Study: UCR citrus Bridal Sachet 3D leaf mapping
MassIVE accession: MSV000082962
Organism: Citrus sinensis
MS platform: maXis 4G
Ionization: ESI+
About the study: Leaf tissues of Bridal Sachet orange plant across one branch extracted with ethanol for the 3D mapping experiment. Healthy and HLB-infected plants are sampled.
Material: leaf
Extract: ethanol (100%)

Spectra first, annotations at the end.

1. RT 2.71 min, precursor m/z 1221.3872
**TALL [over 50%]** 303.085 [C16H15O6+] 611.195
**MEDIUM [15 to 50%]** 301.071 [C16H13O6+] 449.142 [C22H25O10+] 465.136 609.180 612.198
**SHORT [up to 15%]** 85.027 [C4H5O2+] 177.055 [C10H9O3+] 195.029 [C9H7O5+] 302.073 304.092 345.094 [C18H17O7+] 369.092 413.119 431.134 450.148 463.122 [C22H23O11+] 464.123 466.136 610.180 757.255
2. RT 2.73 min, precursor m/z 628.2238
**TALL [over 50%]** 303.086 [C16H15O6+]
**MEDIUM [15 to 50%]** 153.018 [C7H5O4+] 304.088 449.146
**SHORT [up to 15%]** 85.026 177.054 [C10H9O3+] 281.064 301.066 305.084 [C12H17O9+] 317.062 [C16H13O7+] 359.041 [C10H15O14+] 377.067 [C14H17O12+] 395.062 [C17H15O11+] 413.117 431.120 465.142 466.143 476.120 477.113 609.184 611.193 [C28H35O15+ (NH3 lost)] 612.203
3. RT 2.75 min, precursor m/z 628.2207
**TALL [over 50%]** 303.085 [C16H15O6+]
**MEDIUM [15 to 50%]** 153.017 [C7H5O4+] 177.053 [C10H9O3+] 449.148 [C15H29O15+] 465.134 [C22H25O11+] 476.115
**SHORT [up to 15%]** 85.027 [C4H5O2+] 129.054 [C6H9O3+] 195.028 [C9H7O5+] 301.068 [C16H13O6+] 304.087 331.099 [C14H19O9+] 345.090 [C25H13O2+] 359.039 377.050 [C17H13O10+] 395.065 396.064 413.122 431.135 450.149 466.146 [C25H24NO8+] 611.195 [C28H35O15+ (NH3 lost)]
4. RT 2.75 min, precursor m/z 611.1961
**TALL [over 50%]** 303.086 [C16H15O6+]
**MEDIUM [15 to 50%]** 153.018 [C7H5O4+] 301.070 [C16H13O6+] 463.123 465.138 [C22H25O11+]
**SHORT [up to 15%]** 85.027 [C4H5O2+] 129.054 [C6H9O3+] 147.064 177.054 [C10H9O3+] 195.029 [C9H7O5+] 258.052 263.055 [C13H11O6+] 286.045 302.074 304.089 345.096 [C18H17O7+] 413.123 [C22H21O8+] 431.132 [C22H23O9+] 449.144 [C22H25O10+] 464.123 609.177
5. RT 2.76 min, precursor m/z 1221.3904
**TALL [over 50%]** 303.086 [C16H15O6+] 611.196
**MEDIUM [15 to 50%]** 449.144 465.138 [C22H25O11+] 612.198
**SHORT [up to 15%]** 153.018 [C7H5O4+] 177.055 [C10H9O3+] 195.029 [C9H7O5+] 263.056 301.070 [C16H13O6+] 304.088 345.096 [C18H17O7+] 369.096 413.122 [C22H21O8+] 431.133 [C22H23O9+] 450.148 463.122 [C22H23O11+] 466.141 609.180 610.186 613.198 757.255
6. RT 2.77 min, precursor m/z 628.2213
**TALL [over 50%]** 303.087 [C16H15O6+]
**MEDIUM [15 to 50%]** 153.017 [C7H5O4+] 177.054 [C10H9O3+] 304.087 465.134 [C22H25O11+] 476.112
**SHORT [up to 15%]** 85.028 [C4H5O2+] 129.056 147.063 [C6H11O4+] 179.032 [C9H7O4+] 223.045 [C7H11O8+] 301.065 317.049 359.041 [C10H15O14+] 369.103 377.060 395.059 [C17H15O11+] 413.121 449.144 [C22H25O10+] 450.147 [C14H28NO15+] 467.151 611.198 [C28H35O15+ (NH3 lost)]
7. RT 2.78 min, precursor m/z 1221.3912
**TALL [over 50%]** 303.086 [C16H15O6+]
**MEDIUM [15 to 50%]** 449.143 [C22H25O10+] 465.138 [C22H25O11+] 611.194
**SHORT [up to 15%]** 85.028 129.054 [C6H9O3+] 153.018 [C7H5O4+] 177.054 [C10H9O3+] 195.028 [C9H7O5+] 263.052 [C13H11O6+] 301.070 [C16H13O6+] 304.089 345.097 [C18H17O7+] 413.122 [C22H21O8+] 431.134 450.146 463.123 466.139 609.180 612.203 757.248
8. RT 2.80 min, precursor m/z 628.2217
**TALL [over 50%]** 303.085 [C16H15O6+]
**MEDIUM [15 to 50%]** 153.016 [C7H5O4+] 177.055 [C10H9O3+] 301.070 [C16H13O6+] 449.148 [C15H29O15+] 465.134 [C22H25O11+]
**SHORT [up to 15%]** 129.054 [C6H9O3+] 258.050 286.053 [C11H12NO8+] 304.089 317.065 [C16H13O7+] 331.074 341.252 357.031 360.009 393.046 [C17H13O11+] 395.035 395.066 431.139 [C15H27O14+] 466.132 [C21H24NO11+] 476.116 611.181
9. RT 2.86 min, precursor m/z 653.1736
**TALL [over 50%]** 347.076 [C17H15O8+]
**MEDIUM [15 to 50%]** 332.053 348.082
**SHORT [up to 15%]** 127.040 [C6H7O3+] 145.050 [C6H9O4+] 205.120 [C13H17O2+] 223.130 [C13H19O3+] 261.047 301.050 331.041 333.058 349.077 653.181
10. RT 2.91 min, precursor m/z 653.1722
**TALL [over 50%]** 347.076 [C17H15O8+]
**MEDIUM [15 to 50%]** 332.056 348.077
**SHORT [up to 15%]** 127.038 [C6H7O3+] 187.063 223.130 653.168 [C29H33O17+ (precursor)]
11. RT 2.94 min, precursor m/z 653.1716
**TALL [over 50%]** 347.076 [C17H15O8+]
**MEDIUM [15 to 50%]** 348.079
**SHORT [up to 15%]** 127.038 [C6H7O3+] 145.049 [C6H9O4+] 223.132 332.051 333.058 653.169 [C29H33O17+ (precursor)]
12. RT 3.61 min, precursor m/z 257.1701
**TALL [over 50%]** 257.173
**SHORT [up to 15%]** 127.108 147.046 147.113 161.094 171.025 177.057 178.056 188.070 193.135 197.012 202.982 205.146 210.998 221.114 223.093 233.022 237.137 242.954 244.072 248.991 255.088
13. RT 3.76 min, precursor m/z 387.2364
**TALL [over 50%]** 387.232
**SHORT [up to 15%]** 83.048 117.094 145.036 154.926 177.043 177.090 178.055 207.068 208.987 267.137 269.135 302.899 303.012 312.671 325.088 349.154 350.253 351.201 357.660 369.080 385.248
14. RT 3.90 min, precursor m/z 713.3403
**TALL [over 50%]** 713.343 [C37H45N8O7+ (precursor)]
**MEDIUM [15 to 50%]** 159.093 685.347 [C36H45N8O6+ (CO lost)]
**SHORT [up to 15%]** 96.079 [C6H10N+] 125.068 195.112 [C10H15N2O2+] 205.098 [C11H13N2O2+] 211.125 212.142 [C15H18N+] 256.145 262.121 [C18H16NO+] 284.142 306.160 [C19H20N3O+] 353.197 381.194 500.229 500.270 528.266 546.259 614.304 [C33H40N7O5+ (C4H5NO2 lost)] 642.308 686.353
15. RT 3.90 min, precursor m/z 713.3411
**TALL [over 50%]** 713.341 [C37H45N8O7+ (precursor)]
**MEDIUM [15 to 50%]** 256.144 [C15H18N3O+] 685.347 [C36H45N8O6+ (CO lost)]
**SHORT [up to 15%]** 125.070 [C6H9N2O+] 126.055 [C6H8NO2+] 159.091 [C10H11N2+] 167.119 [C9H15N2O+] 170.061 [C11H8NO+] 205.097 [C11H13N2O2+] 212.141 [C15H18N+] 283.137 284.141 381.191 500.264 517.247 528.250 588.295 614.312 [C33H40N7O5+ (C4H5NO2 lost)] 616.285 [C32H38N7O6+ (C5H7NO lost)] 642.298 [C34H40N7O6+ (C3H5NO lost)] 643.308 686.352
16. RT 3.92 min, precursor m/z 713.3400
**TALL [over 50%]** 713.343 [C37H45N8O7+ (precursor)]
**MEDIUM [15 to 50%]** 685.344 [C36H45N8O6+ (CO lost)]
**SHORT [up to 15%]** 96.080 [C6H10N+] 125.072 [C6H9N2O+] 159.090 [C10H11N2+] 185.105 205.099 [C16H13+] 212.139 [C10H18N3O2+] 256.145 [C15H18N3O+] 262.115 284.141 289.135 [C8H17N8O4+] 306.163 [C12H24N3O6+] 381.195 398.220 474.209 500.274 528.258 588.293 642.299 [C34H40N7O6+ (C3H5NO lost)] 643.298 [C33H39N8O6+ (C4H6O lost)] 686.348
17. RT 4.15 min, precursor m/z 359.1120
**TALL [over 50%]** 359.113 [C19H19O7+ (precursor)]
**SHORT [up to 15%]** 121.102 148.054 161.133 163.079 165.018 [C8H5O4+] 177.114 265.048 [C16H9O4+ (C3H10O3 lost)] 271.067 298.083 299.097 301.067 310.062 314.034 319.080 [C16H15O7+ (C3H4 lost)] 326.077 327.082 329.064 [C17H13O7+ (C2H6 lost)] 330.087 343.082 [C18H15O7+ (CH4 lost)] 344.087 350.707
18. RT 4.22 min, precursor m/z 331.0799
**TALL [over 50%]** 331.081 [C17H15O7+ (precursor)]
**MEDIUM [15 to 50%]** 316.059
**SHORT [up to 15%]** 149.058 [C9H9O2+] 168.007 187.044 199.039 [C12H7O3+] 208.077 219.177 245.044 [C13H9O5+ (C4H6O2 lost)] 246.054 269.905 273.029 286.039 286.095 301.025 307.207 314.071 317.060 318.062 325.869 327.225 329.189
19. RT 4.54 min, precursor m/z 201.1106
**TALL [over 50%]** 141.090 [C8H13O2+ (C2H4O2 lost)]
**MEDIUM [15 to 50%]** 81.068 109.063 [C7H9O+ (C3H8O3 lost)] 169.084 [C9H13O3+ (CH4O lost)] 187.097 [C9H15O4+ (CH2 lost)]
**SHORT [up to 15%]** 79.052 127.072 142.092 170.089
20. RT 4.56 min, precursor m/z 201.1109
**TALL [over 50%]** 141.090 [C8H13O2+ (C2H4O2 lost)]
**MEDIUM [15 to 50%]** 81.069 [C6H9+] 109.064 [C7H9O+ (C3H8O3 lost)] 169.084 [C9H13O3+ (CH4O lost)] 187.095 [C9H15O4+ (CH2 lost)]
**SHORT [up to 15%]** 137.059 [C8H9O2+ (C2H8O2 lost)] 142.095 170.092 188.095 201.115
21. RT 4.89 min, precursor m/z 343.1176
**TALL [over 50%]** 313.069 [C17H13O6+ (C2H6 lost)] 343.117 [C19H19O6+ (precursor)]
**SHORT [up to 15%]** 133.064 [C9H9O+] 149.056 153.019 [C7H5O4+] 181.009 199.027 256.073 269.046 284.067 285.074 [C16H13O5+ (C3H6O lost)] 312.063 314.075 315.077 327.087 [C18H15O6+ (CH4 lost)] 328.094 330.075 331.081
22. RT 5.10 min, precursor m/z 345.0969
**TALL [over 50%]** 345.097 [C18H17O7+ (precursor)]
**SHORT [up to 15%]** 137.061 [C8H9O2+] 149.014 163.073 181.018 209.120 240.004 247.074 [C17H11O2+ (CH6O5 lost)] 269.025 285.030 287.033 287.059 294.209 299.146 301.076 312.093 313.074 314.044 316.968 329.065 [C17H13O7+ (CH4 lost)] 330.070 332.078
23. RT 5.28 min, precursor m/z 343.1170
**TALL [over 50%]** 343.117 [C19H19O6+ (precursor)]
**SHORT [up to 15%]** 150.032 153.017 [C7H5O4+] 181.013 [C8H5O5+] 267.066 [C16H11O4+ (C3H8O2 lost)] 281.081 [C17H13O4+ (C2H6O2 lost)] 282.088 283.089 284.069 285.076 [C16H13O5+ (C3H6O lost)] 297.074 [C17H13O5+ (C2H6O lost)] 298.079 299.091 [C17H15O5+ (C2H4O lost)] 309.077 [C18H13O5+ (CH6O lost)] 310.082 311.055 311.091 [C18H15O5+ (CH4O lost)] 313.070 [C17H13O6+ (C2H6 lost)] 314.073 327.085 [C18H15O6+ (CH4 lost)] 328.092 329.096
24. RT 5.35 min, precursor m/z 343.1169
**TALL [over 50%]** 313.071 [C17H13O6+ (C2H6 lost)] 343.116 [C19H19O6+ (precursor)]
**MEDIUM [15 to 50%]** 282.087 299.091 [C17H15O5+ (C2H4O lost)] 327.085 [C18H15O6+ (CH4 lost)]
**SHORT [up to 15%]** 133.066 253.084 [C16H13O3+ (C3H6O3 lost)] 267.065 [C16H11O4+ (C3H8O2 lost)] 280.082 281.077 [C17H13O4+ (C2H6O2 lost)] 284.066 285.075 [C16H13O5+ (C3H6O lost)] 286.080 297.078 309.071 310.081 311.051 311.089 [C18H15O5+ (CH4O lost)] 314.070 326.713 328.096 329.100
25. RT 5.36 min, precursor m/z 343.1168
**TALL [over 50%]** 343.116 [C19H19O6+ (precursor)]
**MEDIUM [15 to 50%]** 313.072 [C17H13O6+ (C2H6 lost)]
**SHORT [up to 15%]** 133.067 153.019 [C7H5O4+] 181.014 [C8H5O5+] 193.010 239.083 281.078 [C17H13O4+ (C2H6O2 lost)] 282.088 285.075 [C16H13O5+ (C3H6O lost)] 289.176 295.924 297.075 [C17H13O5+ (C2H6O lost)] 299.214 309.085 311.084 312.061 314.079 325.067 327.084 [C18H15O6+ (CH4 lost)] 328.097 329.099

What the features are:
1 (1221.3872): Ion formula C56H69O30+; adduct and structure open. Class: Flavonoids.
2 (628.2238): [M+NH4]+ of C28H34O15: Hesperidin, COc1ccc(C2CC(=O)c3c(O)cc(OC4OC(COC5OC(C)C(O)C(O)C5O)C(O)C(O)C4O)cc3O2)cc1O, or an isomer much like it.
Possible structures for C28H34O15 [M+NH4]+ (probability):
- Hesperidin, COc1ccc(C2CC(=O)c3c(O)cc(OC4OC(COC5OC(C)C(O)C(O)C5O)C(O)C(O)C4O)cc3O2)cc1O, p=35%
- Neohesperidin, COc1ccc(C2CC(=O)c3c(O)cc(OC4OC(CO)C(O)C(O)C4OC4OC(C)C(O)C(O)C4O)cc3O2)cc1O, p=11%
- Clematin, COc1cc(C2CC(=O)c3c(O)cc(OC4OC(COC5OC(C)C(O)C(O)C5O)C(O)C(O)C4O)cc3O2)ccc1O, p=4%
- something else, p=50%
3 (628.2207): [M+NH4]+ of C28H34O15: Hesperidin, COc1ccc(C2CC(=O)c3c(O)cc(OC4OC(COC5OC(C)C(O)C(O)C5O)C(O)C(O)C4O)cc3O2)cc1O, or an isomer much like it. Estimated probability 0.95.
Possible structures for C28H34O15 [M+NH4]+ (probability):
- Hesperidin, COc1ccc(C2CC(=O)c3c(O)cc(OC4OC(COC5OC(C)C(O)C(O)C5O)C(O)C(O)C4O)cc3O2)cc1O, p=35%
- Neohesperidin, COc1ccc(C2CC(=O)c3c(O)cc(OC4OC(CO)C(O)C(O)C4OC4OC(C)C(O)C(O)C4O)cc3O2)cc1O, p=11%
- Clematin, COc1cc(C2CC(=O)c3c(O)cc(OC4OC(COC5OC(C)C(O)C(O)C5O)C(O)C(O)C4O)cc3O2)ccc1O, p=4%
- something else, p=50%
4 (611.1961): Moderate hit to Hesperidin, C1(=O)CC(c2ccc(OC)c(O)c2)Oc2cc(OC3OC(COC4OC(C)C(O)C(O)C4O)C(O)C(O)C3O)cc(O)c21; C28H34O15 as [M+H]+. The formula is firmer than the structure. Ambiguous: Neohesperidin (COc1ccc(C2CC(=O)c3c(O)cc(OC4OC(CO)C(O)C(O)C4OC4OC(C)C(O)C(O)C4O)cc3O2)cc1O) fits too. Compound class: Phenylpropanoids and polyketides / Flavonoids.
5 (1221.3904): Ion formula C56H69O30+; adduct and structure open. Class: Flavonoids.
6 (628.2213): [M+NH4]+ of C28H34O15: Hesperidin, COc1ccc(C2CC(=O)c3c(O)cc(OC4OC(COC5OC(C)C(O)C(O)C5O)C(O)C(O)C4O)cc3O2)cc1O, or an isomer much like it. Estimated probability 0.95.
Possible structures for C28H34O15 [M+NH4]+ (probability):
- Hesperidin, COc1ccc(C2CC(=O)c3c(O)cc(OC4OC(COC5OC(C)C(O)C(O)C5O)C(O)C(O)C4O)cc3O2)cc1O, p=35%
- Neohesperidin, COc1ccc(C2CC(=O)c3c(O)cc(OC4OC(CO)C(O)C(O)C4OC4OC(C)C(O)C(O)C4O)cc3O2)cc1O, p=11%
- Clematin, COc1cc(C2CC(=O)c3c(O)cc(OC4OC(COC5OC(C)C(O)C(O)C5O)C(O)C(O)C4O)cc3O2)ccc1O, p=4%
- something else, p=50%
7 (1221.3912): Ion formula C56H69O30+; adduct and structure open. Class: Flavonoids.
Possible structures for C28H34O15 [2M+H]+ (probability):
- Hesperidin, COc1ccc(C2CC(=O)c3c(O)cc(OC4OC(COC5OC(C)C(O)C(O)C5O)C(O)C(O)C4O)cc3O2)cc1O, p=30%
- Neohesperidin, COc1ccc(C2CC(=O)c3c(O)cc(OC4OC(CO)C(O)C(O)C4OC4OC(C)C(O)C(O)C4O)cc3O2)cc1O, p=15%
- Clematin, COc1cc(C2CC(=O)c3c(O)cc(OC4OC(COC5OC(C)C(O)C(O)C5O)C(O)C(O)C4O)cc3O2)ccc1O, p=4%
- something else, p=51%
8 (628.2217): [M+NH4]+ of C28H34O15: Hesperidin, COc1ccc(C2CC(=O)c3c(O)cc(OC4OC(COC5OC(C)C(O)C(O)C5O)C(O)C(O)C4O)cc3O2)cc1O, or an isomer much like it. Estimated probability 0.98.
Possible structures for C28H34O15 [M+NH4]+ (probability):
- Hesperidin, COc1ccc(C2CC(=O)c3c(O)cc(OC4OC(COC5OC(C)C(O)C(O)C5O)C(O)C(O)C4O)cc3O2)cc1O, p=44%
- Neohesperidin, COc1ccc(C2CC(=O)c3c(O)cc(OC4OC(CO)C(O)C(O)C4OC4OC(C)C(O)C(O)C4O)cc3O2)cc1O, p=8%
- COc1ccc(C2CC(=O)c3c(O)cc(OC4OC(CO)C(OC5OC(C)C(O)C(O)C5O)C(O)C4O)cc3O2)cc1O, p=4%
- something else, p=44%
9 (653.1736): Ion formula C29H33O17+; adduct and structure open.
10 (653.1722): Ion formula C29H33O17+; adduct and structure open. Estimated probability 1.00.
11 (653.1716): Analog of Spinacetin 3-gentiobioside (COc1cc(-c2oc3cc(O)c(OC)c(O)c3c(=O)c2OC2OC(COC3OC(CO)C(O)C(O)C3O)C(O)C(O)C2O)ccc1O); mass difference -18.0106, -H2O. That gives C29H33O17+. Treat the relationship as a lead only.
12 (257.1701): No confident match or formula.
13 (387.2364): Unassigned.
14 (713.3403): Likely formula C37H44N8O7 ([M+H]+, ion C37H45N8O7+). Class: Carboxylic acids and derivatives. Estimated probability 0.96.
Possible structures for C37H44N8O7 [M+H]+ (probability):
- CC1NC(=O)CNC(=O)CNC(=O)C(Cc2ccccc2)NC(=O)C(Cc2c[nH]c3ccccc23)NC(=O)C2CCCN2C(=O)C2CCCN2C1=O (in silico), p=21%
- something else, p=79%
15 (713.3411): Likely formula C37H44N8O7 ([M+H]+, ion C37H45N8O7+). Class: Carboxylic acids and derivatives.
Possible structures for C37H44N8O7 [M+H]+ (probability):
- CC1NC(=O)CNC(=O)CNC(=O)C(Cc2ccccc2)NC(=O)C(Cc2c[nH]c3ccccc23)NC(=O)C2CCCN2C(=O)C2CCCN2C1=O (in silico), p=21%
- something else, p=79%
16 (713.3400): Likely formula C37H44N8O7 ([M+H]+, ion C37H45N8O7+). Class: Carboxylic acids and derivatives. Estimated probability 0.97.
Possible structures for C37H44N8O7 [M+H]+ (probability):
- CC1NC(=O)CNC(=O)CNC(=O)C(Cc2ccccc2)NC(=O)C(Cc2c[nH]c3ccccc23)NC(=O)C2CCCN2C(=O)C2CCCN2C1=O (in silico), p=21%
- something else, p=79%
17 (359.1120): Likely formula C19H18O7 ([M+H]+, ion C19H19O7+). Class: Flavonoids. Estimated probability 0.91.
Possible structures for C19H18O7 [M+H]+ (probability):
- COc1cc(OC)c2c(=O)c(O)c(-c3ccc(OC)c(OC)c3)oc2c1, p=9%
- COc1ccc(-c2oc3cc(OC)c(OC)c(O)c3c(=O)c2C)cc1O, p=7%
- Santoflavone, COc1cc2c(=O)c(OC)c(-c3ccc(OC)c(OC)c3)oc2cc1O, p=3%
- something else, p=81%
18 (331.0799): Ion formula C17H15O7+; adduct and structure open. Class: Flavonoids.
19 (201.1106): Likely formula C10H16O4 ([M+H]+, ion C10H17O4+). Estimated probability 0.99.
Possible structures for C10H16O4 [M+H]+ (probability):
- dimethyl cyclohexanedicarboxylate, COC(=O)C1CCC(C(=O)OC)CC1, p=21%
- dimethyl cyclohexane-1,1-dicarboxylate, COC(=O)C1(C(=O)OC)CCCCC1, p=8%
- dimethyl (1R,2R)-cyclohexane-1,2-dicarboxylate, COC(=O)C1CCCCC1C(=O)OC, p=4%
- dimethyl 3-methylcyclopentane-1,1-dicarboxylate, COC(=O)C1(C(=O)OC)CCC(C)C1, p=4%
- something else, p=63%
20 (201.1109): Likely formula C10H16O4 ([M+H]+, ion C10H17O4+).
Possible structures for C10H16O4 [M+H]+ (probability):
- dimethyl cyclohexanedicarboxylate, COC(=O)C1CCC(C(=O)OC)CC1, p=21%
- dimethyl cyclohexane-1,1-dicarboxylate, COC(=O)C1(C(=O)OC)CCCCC1, p=8%
- dimethyl (1R,2R)-cyclohexane-1,2-dicarboxylate, COC(=O)C1CCCCC1C(=O)OC, p=4%
- dimethyl 3-methylcyclopentane-1,1-dicarboxylate, COC(=O)C1(C(=O)OC)CCC(C)C1, p=4%
- something else, p=63%
21 (343.1176): Level 3: C19H18O6 | [M+H]+ | 6-Demethoxytangeretin or isomer | COc1ccc(-c2cc(=O)c3c(OC)cc(OC)c(OC)c3o2)cc1. Belongs to Phenylpropanoids and polyketides / Flavonoids.
22 (345.0969): Likely formula C18H16O7 ([M+H]+, ion C18H17O7+). Class: Flavonoids.
Possible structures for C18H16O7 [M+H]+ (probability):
- Cirsilineol, COc1cc(-c2cc(=O)c3c(O)c(OC)c(OC)cc3o2)ccc1O, p=10%
- something else, p=90%
23 (343.1170): Scutellarein tetramethyl ether, C19H18O6, [M+H]+, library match (level 2). SMILES c1(OC)c(OC)cc2oc(-c3ccc(OC)cc3)cc(=O)c2c1OC. Belongs to Phenylpropanoids and polyketides > Flavonoids.
24 (343.1169): Level 3: C19H18O6 | [M+H]+ | Scutellarein tetramethyl ether or isomer | c1(OC)cc2oc(-c3ccc(OC)cc3)cc(=O)c2c(OC)c1OC. Compound class: Phenylpropanoids and polyketides / Flavonoids.
25 (343.1168): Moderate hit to Scutellarein tetramethyl ether, COc1ccc(-c2cc(=O)c3c(OC)c(OC)c(OC)cc3o2)cc1; C19H18O6 as [M+H]+. The formula is firmer than the structure. (Flavonoids)
